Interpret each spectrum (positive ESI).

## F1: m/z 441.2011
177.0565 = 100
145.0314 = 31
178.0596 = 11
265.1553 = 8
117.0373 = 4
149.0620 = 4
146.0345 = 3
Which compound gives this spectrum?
[M+H]+ of Diferuloyl putrescine (C24H28N2O6); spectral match. COc1cc(C=CC(=O)NCCCCNC(=O)C=Cc2ccc(O)c(OC)c2)ccc1O. It comes off at 3.7 min.
Fragment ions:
- 177.0565 C10H9O3+ feruloyl acylium
- 265.1553 C14H21N2O3+ (*NCCCCNC(=O)C=Cc1ccc(O)c(OC)c1)

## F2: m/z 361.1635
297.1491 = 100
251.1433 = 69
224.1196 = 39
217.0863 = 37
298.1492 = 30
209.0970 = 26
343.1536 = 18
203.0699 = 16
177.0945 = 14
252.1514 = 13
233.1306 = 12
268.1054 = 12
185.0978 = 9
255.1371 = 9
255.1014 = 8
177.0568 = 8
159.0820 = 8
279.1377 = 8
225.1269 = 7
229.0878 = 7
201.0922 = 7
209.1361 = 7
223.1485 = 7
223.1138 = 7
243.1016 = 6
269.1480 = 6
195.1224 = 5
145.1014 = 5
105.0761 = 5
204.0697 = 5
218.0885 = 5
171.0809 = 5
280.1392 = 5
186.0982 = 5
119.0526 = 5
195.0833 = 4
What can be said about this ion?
Likely formula C20H24O6 ([M+H]+, ion C20H25O6+). (p = 0.95). It comes off at 3.6 min.
Fragment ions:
- 145.1014 C11H13+
- 159.0820 C11H11O+
- 171.0809 C12H11O+
- 185.0978 C13H13O+
- 195.1224 C8H19O5+
- 201.0922 C13H13O2+
- 203.0699 C12H11O3+
- 209.0970 C15H13O+
- 217.0863 C13H13O3+
- 223.1138 C16H15O+
- 223.1485 C17H19+
- 224.1196 C16H16O+•
- 229.0878 C14H13O3+
- 243.1016 C15H15O3+
- 251.1433 C18H19O+
- 252.1514 C18H20O+•
- 255.1014 C16H15O3+
- 279.1377 C19H19O2+ loss of CH6O4
- 297.1491 C19H21O3+ loss of CH2O2 + H2O
- 343.1536 C20H23O5+ loss of H2O

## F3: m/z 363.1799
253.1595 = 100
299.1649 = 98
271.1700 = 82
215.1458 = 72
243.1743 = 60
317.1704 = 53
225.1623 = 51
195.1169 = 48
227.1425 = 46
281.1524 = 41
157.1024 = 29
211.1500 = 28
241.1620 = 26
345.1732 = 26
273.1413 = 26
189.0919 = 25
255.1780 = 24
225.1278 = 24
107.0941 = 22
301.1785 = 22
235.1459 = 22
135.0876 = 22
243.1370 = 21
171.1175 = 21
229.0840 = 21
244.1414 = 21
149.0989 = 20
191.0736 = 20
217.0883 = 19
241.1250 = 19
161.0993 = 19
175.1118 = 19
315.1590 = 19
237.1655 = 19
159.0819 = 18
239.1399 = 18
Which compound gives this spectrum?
Likely formula C20H26O6 ([M+H]+, ion C20H27O6+). (p = 0.92). It comes off at 3.9 min.
Chance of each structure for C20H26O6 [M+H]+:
- Gibberellin A36, C=C1CC23CC1CCC2C1(C=O)CCC(O)C(C)(C(=O)O)C1C3C(=O)O (6%)
- Gibberellin A19, C=C1CC23CC1(O)CCC2C1(C=O)CCCC(C)(C(=O)O)C1C3C(=O)O (4%)
- CC1C(=O)C23CC1CCC2C12COC(=O)C1C(C)(C)C(O)CC2OC3=O (4%)
- not listed (86%)
Fragment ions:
- 157.1024 C12H13+
- 159.0819 C11H11O+
- 171.1175 C13H15+
- 175.1118 C12H15O+
- 189.0919 C12H13O2+
- 195.1169 C15H15+
- 211.1500 C16H19+
- 217.0883 C13H13O3+
- 225.1278 C16H17O+
- 237.1655 C18H21+
- 241.1250 C16H17O2+
- 243.1743 C17H23O+
- 253.1595 C18H21O+
- 271.1700 C18H23O2+ loss of C2H4O4
- 299.1649 C19H23O3+ loss of CH2O2 + H2O
- 315.1590 C19H23O4+ loss of CH4O2
- 345.1732 C20H25O5+ loss of H2O

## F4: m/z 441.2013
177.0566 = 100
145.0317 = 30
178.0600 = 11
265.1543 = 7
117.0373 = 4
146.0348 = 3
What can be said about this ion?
Putatively Diferuloyl putrescine (C24H28N2O6, [M+H]+): COc1cc(C=CC(=O)NCCCCNC(=O)C=Cc2ccc(O)c(OC)c2)ccc1O. It comes off at 3.8 min.
Fragment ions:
- 177.0566 C10H9O3+ feruloyl acylium
- 265.1543 C14H21N2O3+ (*NCCCCNC(=O)C=Cc1ccc(O)c(OC)c1)

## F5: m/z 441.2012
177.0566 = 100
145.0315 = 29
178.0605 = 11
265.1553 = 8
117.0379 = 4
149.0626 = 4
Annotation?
Level 2: Diferuloyl putrescine | C24H28N2O6 | [M+H]+ | COc1cc(C=CC(=O)NCCCCNC(=O)C=Cc2ccc(O)c(OC)c2)ccc1O. It comes off at 3.6 min.
Fragment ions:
- 177.0566 C10H9O3+ feruloyl acylium
- 265.1553 C14H21N2O3+ (*NCCCCNC(=O)C=Cc1ccc(O)c(OC)c1)

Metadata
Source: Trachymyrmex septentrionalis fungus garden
Instrument: maXis
Study design: Fungus gardens of the fungus-growing ant Trachymyrmex septentrionalis were treated with Trichoderma sp. JKS1884 or PBS control or left untreated (dry), with or without ants. Fungus garden and ant extracts were sampled at day 0, 2 and 4 to follow metabolite changes during colonization.
Sample metadata: extract: dichloromethane:methanol 2:1; treatment: untreated (dry); time: day 2; material: fungus garden
Study: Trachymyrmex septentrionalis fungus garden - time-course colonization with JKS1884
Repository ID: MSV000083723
